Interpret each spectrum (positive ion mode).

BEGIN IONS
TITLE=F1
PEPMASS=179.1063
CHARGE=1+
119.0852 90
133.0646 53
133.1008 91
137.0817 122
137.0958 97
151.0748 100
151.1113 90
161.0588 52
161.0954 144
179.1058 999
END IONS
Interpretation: Composition C11H15O2+; not identified further. tR 902 s.
Peak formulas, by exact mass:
  119.0852 C9H11+
  133.0646 C9H9O+
  133.1008 C10H13+
  137.0958 C9H13O+
  151.0748 C9H11O2+
  151.1113 C10H15O+
  161.0954 C11H13O+
  179.1058 C11H15O2+ (precursor)

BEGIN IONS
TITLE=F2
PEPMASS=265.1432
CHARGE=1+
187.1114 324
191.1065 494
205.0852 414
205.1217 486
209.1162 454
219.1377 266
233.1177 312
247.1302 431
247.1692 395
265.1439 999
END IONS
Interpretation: Composition C15H21O4+; not identified further. tR 906 s.
Peak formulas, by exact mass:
  187.1114 C13H15O+
  191.1065 C12H15O2+
  205.0852 C12H13O3+
  205.1217 C13H17O2+
  209.1162 C12H17O3+
  219.1377 C14H19O2+
  265.1439 C15H21O4+ (precursor)

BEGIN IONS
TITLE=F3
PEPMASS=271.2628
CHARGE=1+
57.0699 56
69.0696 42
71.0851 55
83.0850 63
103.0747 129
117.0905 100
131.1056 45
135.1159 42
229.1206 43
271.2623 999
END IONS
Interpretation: Composition C17H35O2+; not identified further. tR 909 s.
Peak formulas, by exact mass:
  57.0699 C4H9+
  69.0696 C5H9+
  71.0851 C5H11+
  83.0850 C6H11+
  103.0747 C5H11O2+
  117.0905 C6H13O2+
  131.1056 C7H15O2+
  135.1159 C10H15+
  271.2623 C17H35O2+ (precursor)

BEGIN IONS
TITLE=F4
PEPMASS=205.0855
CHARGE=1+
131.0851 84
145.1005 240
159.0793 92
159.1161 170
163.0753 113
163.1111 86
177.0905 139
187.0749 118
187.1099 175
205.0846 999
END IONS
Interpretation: Composition C12H13O3+; not identified further. tR 910 s.
Peak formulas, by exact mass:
  131.0851 C10H11+
  159.0793 C11H11O+
  163.0753 C10H11O2+
  177.0905 C11H13O2+
  187.0749 C12H11O2+
  205.0846 C12H13O3+ (precursor)

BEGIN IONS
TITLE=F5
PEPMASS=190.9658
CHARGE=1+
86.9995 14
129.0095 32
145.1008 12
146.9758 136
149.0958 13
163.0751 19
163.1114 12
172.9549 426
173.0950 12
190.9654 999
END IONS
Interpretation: Likely formula C7H4Cl2O2 ([M+H]+, ion C7H5Cl2O2+). Class: Benzene and substituted derivatives. tR 947 s.
Candidates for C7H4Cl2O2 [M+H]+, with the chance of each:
  2,4-Dichlorobenzoic acid, O=C(O)c1ccc(Cl)cc1Cl 0.21
  2,6-dichlorobenzoic acid, O=C(O)c1c(Cl)cccc1Cl 0.10
  2,5-dichlorobenzoic acid, O=C(O)c1cc(Cl)ccc1Cl 0.09
  3,4-dichlorobenzoic acid, O=C(O)c1ccc(Cl)c(Cl)c1 0.05
  2,3-dichlorobenzoic acid, O=C(O)c1cccc(Cl)c1Cl 0.05
  other 0.50
Peak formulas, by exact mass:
  146.9758 C6H5Cl2+
  172.9549 C7H3Cl2O+
  190.9654 C7H5Cl2O2+ (precursor)

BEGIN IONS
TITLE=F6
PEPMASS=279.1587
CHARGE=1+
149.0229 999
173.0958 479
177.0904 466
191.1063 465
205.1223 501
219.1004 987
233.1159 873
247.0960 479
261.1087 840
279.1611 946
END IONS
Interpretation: Likely formula C16H22O4 ([M+H]+, ion C16H23O4+). Class: Benzene and substituted derivatives. tR 949 s.
Peak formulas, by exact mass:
  149.0229 C8H5O3+
  173.0958 C12H13O+
  177.0904 C11H13O2+
  191.1063 C12H15O2+
  205.1223 C13H17O2+
  219.1004 C13H15O3+
  233.1159 C14H17O3+
  279.1611 C16H23O4+ (precursor)

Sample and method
Acquired on: Q Exactive
Run type: standard
Title: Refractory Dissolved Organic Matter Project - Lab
Keywords: dissolved organic matter
